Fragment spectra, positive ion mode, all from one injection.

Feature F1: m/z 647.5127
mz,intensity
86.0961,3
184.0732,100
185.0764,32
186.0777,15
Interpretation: [M+H]+ of SM 30:1;O2, C35H71N2O6P (rule-based lipid annotation). Elutes at 20.5 min.
Peak assignments: m/z 184.0732 C5H15NO4P+

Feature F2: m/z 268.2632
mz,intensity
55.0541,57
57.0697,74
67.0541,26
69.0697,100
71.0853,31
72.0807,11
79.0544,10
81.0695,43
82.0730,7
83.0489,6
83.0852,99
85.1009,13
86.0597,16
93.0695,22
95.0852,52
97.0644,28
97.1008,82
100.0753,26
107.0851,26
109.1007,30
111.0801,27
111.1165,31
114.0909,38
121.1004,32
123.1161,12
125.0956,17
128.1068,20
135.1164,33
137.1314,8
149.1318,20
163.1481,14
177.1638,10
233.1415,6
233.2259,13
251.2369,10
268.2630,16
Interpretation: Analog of FA 18:1 amide; mass difference -14.0157, -CH2. (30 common, 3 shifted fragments) That gives C17H33NO ([M+H]+). Suggests one CH2 fewer (demethylated form or lower homolog). Elutes at 20.5 min.
Peak assignments: m/z 55.0541 C4H7+; m/z 57.0697 C4H9+; m/z 67.0541 C5H7+; m/z 69.0697 C5H9+; m/z 71.0853 C5H11+; m/z 72.0807 C4H10N+; m/z 79.0544 C6H7+; m/z 81.0695 C6H9+; m/z 83.0489 C5H7O+; m/z 83.0852 C6H11+; m/z 85.1009 C6H13+; m/z 86.0597 C4H8NO+; m/z 93.0695 C7H9+; m/z 95.0852 C7H11+; m/z 97.0644 C6H9O+; m/z 97.1008 C7H13+; m/z 100.0753 C5H10NO+; m/z 107.0851 C8H11+; m/z 109.1007 C8H13+; m/z 111.0801 C7H11O+; m/z 111.1165 C8H15+; m/z 114.0909 C6H12NO+; m/z 121.1004 C9H13+; m/z 123.1161 C9H15+; m/z 125.0956 C8H13O+; m/z 128.1068 C7H14NO+; m/z 135.1164 C10H15+; m/z 137.1314 C10H17+; m/z 233.2259 C17H29+ (loss of H2O + NH3); m/z 251.2369 C17H31O+ (loss of NH3); m/z 268.2630 precursor

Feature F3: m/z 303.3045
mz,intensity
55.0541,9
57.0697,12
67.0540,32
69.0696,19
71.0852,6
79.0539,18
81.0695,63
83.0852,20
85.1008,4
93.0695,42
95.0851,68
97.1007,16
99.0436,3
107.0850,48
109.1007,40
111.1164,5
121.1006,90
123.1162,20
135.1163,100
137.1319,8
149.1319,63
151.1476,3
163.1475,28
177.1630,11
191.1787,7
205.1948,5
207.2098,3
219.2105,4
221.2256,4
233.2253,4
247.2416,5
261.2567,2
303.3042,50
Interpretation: The ion is C22H39+. Confidence 0.98. Elutes at 20.4 min.
Peak assignments: m/z 55.0541 C4H7+; m/z 57.0697 C4H9+; m/z 67.0540 C5H7+; m/z 69.0696 C5H9+; m/z 71.0852 C5H11+; m/z 79.0539 C6H7+; m/z 81.0695 C6H9+; m/z 83.0852 C6H11+; m/z 93.0695 C7H9+; m/z 95.0851 C7H11+; m/z 97.1007 C7H13+; m/z 107.0850 C8H11+; m/z 109.1007 C8H13+; m/z 111.1164 C8H15+; m/z 121.1006 C9H13+; m/z 123.1162 C9H15+; m/z 135.1163 C10H15+; m/z 137.1319 C10H17+; m/z 149.1319 C11H17+; m/z 163.1475 C12H19+; m/z 177.1630 C13H21+; m/z 191.1787 C14H23+; m/z 205.1948 C15H25+ (loss of C7H14); m/z 219.2105 C16H27+ (loss of C6H12); m/z 247.2416 C18H31+ (loss of C4H8); m/z 303.3042 precursor

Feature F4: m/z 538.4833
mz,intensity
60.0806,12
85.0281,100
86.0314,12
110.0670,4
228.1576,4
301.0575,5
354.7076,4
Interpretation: The ion is C33H64NO4+. Confidence 0.99. Elutes at 20.4 min.
Peak assignments: m/z 60.0806 C3H10N+; m/z 85.0281 C4H5O2+

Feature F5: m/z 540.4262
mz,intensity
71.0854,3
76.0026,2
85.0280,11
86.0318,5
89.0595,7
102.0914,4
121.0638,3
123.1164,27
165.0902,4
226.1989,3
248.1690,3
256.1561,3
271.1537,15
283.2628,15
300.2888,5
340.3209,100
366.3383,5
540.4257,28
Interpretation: The ion is C31H58NO6+. Confidence 0.99. Elutes at 20.4 min.
Peak assignments: m/z 85.0280 C4H5O2+; m/z 123.1164 C9H15+; m/z 165.0902 C10H13O2+; m/z 271.1537 C14H23O5+; m/z 283.2628 C18H35O2+; m/z 300.2888 C18H38NO2+; m/z 340.3209 C21H42NO2+; m/z 540.4257 precursor

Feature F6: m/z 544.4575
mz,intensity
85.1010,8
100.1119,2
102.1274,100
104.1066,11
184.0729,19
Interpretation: Tentative composition C31H62NO6+. Confidence 0.54. Elutes at 20.4 min.
Peak assignments: m/z 85.1010 C6H13+; m/z 102.1274 C6H16N+; m/z 104.1066 C5H14NO+; m/z 184.0729 C9H12O4+•

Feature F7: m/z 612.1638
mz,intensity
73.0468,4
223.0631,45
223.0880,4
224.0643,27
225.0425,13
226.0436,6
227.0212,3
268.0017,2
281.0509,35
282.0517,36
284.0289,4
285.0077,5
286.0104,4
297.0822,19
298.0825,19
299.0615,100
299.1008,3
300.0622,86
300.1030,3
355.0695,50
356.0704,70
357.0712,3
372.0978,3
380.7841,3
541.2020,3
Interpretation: Unassigned. Elutes at 20.4 min.

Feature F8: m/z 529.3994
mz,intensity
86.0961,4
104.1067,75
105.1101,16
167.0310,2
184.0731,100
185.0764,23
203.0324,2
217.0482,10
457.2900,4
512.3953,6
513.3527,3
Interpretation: Unassigned. Elutes at 20.6 min.

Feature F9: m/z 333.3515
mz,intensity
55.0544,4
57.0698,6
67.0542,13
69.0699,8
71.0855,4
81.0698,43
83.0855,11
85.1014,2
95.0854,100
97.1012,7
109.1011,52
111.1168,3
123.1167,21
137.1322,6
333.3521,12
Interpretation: The ion is C24H45+. Confidence 0.94. Elutes at 20.4 min.
Peak assignments: m/z 55.0544 C4H7+; m/z 57.0698 C4H9+; m/z 67.0542 C5H7+; m/z 69.0699 C5H9+; m/z 81.0698 C6H9+; m/z 83.0855 C6H11+; m/z 95.0854 C7H11+; m/z 97.1012 C7H13+; m/z 109.1011 C8H13+; m/z 123.1167 C9H15+; m/z 137.1322 C10H17+; m/z 333.3521 precursor

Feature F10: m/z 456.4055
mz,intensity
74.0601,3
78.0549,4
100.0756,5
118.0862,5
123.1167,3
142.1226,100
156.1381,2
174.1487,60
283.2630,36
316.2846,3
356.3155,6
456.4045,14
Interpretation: Tentative composition C27H54NO4+. Confidence 0.62. Elutes at 20.4 min.
Peak assignments: m/z 100.0756 C5H10NO+; m/z 118.0862 C5H12NO2+; m/z 142.1226 C8H16NO+; m/z 174.1487 C9H20NO2+; m/z 283.2630 C18H35O2+; m/z 356.3155 C21H42NO3+; m/z 456.4045 precursor

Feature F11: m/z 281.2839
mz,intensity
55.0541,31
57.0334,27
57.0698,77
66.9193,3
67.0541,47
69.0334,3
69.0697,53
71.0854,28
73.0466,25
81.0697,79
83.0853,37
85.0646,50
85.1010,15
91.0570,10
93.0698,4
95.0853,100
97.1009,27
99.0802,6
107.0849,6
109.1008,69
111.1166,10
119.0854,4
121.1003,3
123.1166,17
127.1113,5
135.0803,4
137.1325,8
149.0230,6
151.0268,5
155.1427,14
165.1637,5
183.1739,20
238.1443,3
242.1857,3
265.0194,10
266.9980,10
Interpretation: The ion is C19H37O+. Confidence 1.00. Elutes at 20.6 min.
Peak assignments: m/z 55.0541 C4H7+; m/z 57.0334 C3H5O+; m/z 57.0698 C4H9+; m/z 67.0541 C5H7+; m/z 69.0697 C5H9+; m/z 71.0854 C5H11+; m/z 81.0697 C6H9+; m/z 83.0853 C6H11+; m/z 85.0646 C5H9O+; m/z 85.1010 C6H13+; m/z 93.0698 C7H9+; m/z 95.0853 C7H11+; m/z 97.1009 C7H13+; m/z 99.0802 C6H11O+; m/z 107.0849 C8H11+; m/z 109.1008 C8H13+; m/z 111.1166 C8H15+; m/z 123.1166 C9H15+; m/z 127.1113 C8H15O+; m/z 137.1325 C10H17+; m/z 155.1427 C10H19O+; m/z 165.1637 C12H21+; m/z 183.1739 C12H23O+ (loss of C7H14)

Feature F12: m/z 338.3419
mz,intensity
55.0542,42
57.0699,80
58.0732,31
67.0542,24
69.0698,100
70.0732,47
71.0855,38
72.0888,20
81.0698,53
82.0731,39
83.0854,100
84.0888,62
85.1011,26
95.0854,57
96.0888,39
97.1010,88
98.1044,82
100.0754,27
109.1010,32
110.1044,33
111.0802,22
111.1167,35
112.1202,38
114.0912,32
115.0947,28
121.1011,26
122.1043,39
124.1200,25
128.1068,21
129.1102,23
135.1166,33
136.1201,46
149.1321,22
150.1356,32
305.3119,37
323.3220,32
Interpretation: The ion is C22H44NO+. Confidence 1.00. Elutes at 20.4 min.
Peak assignments: m/z 55.0542 C4H7+; m/z 57.0699 C4H9+; m/z 67.0542 C5H7+; m/z 69.0698 C5H9+; m/z 71.0855 C5H11+; m/z 81.0698 C6H9+; m/z 83.0854 C6H11+; m/z 85.1011 C6H13+; m/z 95.0854 C7H11+; m/z 97.1010 C7H13+; m/z 100.0754 C5H10NO+; m/z 109.1010 C8H13+; m/z 111.0802 C7H11O+; m/z 111.1167 C8H15+; m/z 114.0912 C6H12NO+; m/z 121.1011 C9H13+; m/z 128.1068 C7H14NO+; m/z 135.1166 C10H15+; m/z 149.1321 C11H17+

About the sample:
Organism or sample type: Homo sapiens
Acquired on: Orbitrap Eclipse
Study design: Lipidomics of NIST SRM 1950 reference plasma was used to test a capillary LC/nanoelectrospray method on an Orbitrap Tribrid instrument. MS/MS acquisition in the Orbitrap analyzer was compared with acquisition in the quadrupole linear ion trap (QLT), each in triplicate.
Material: plasma (NIST SRM 1950 reference material)
Dataset: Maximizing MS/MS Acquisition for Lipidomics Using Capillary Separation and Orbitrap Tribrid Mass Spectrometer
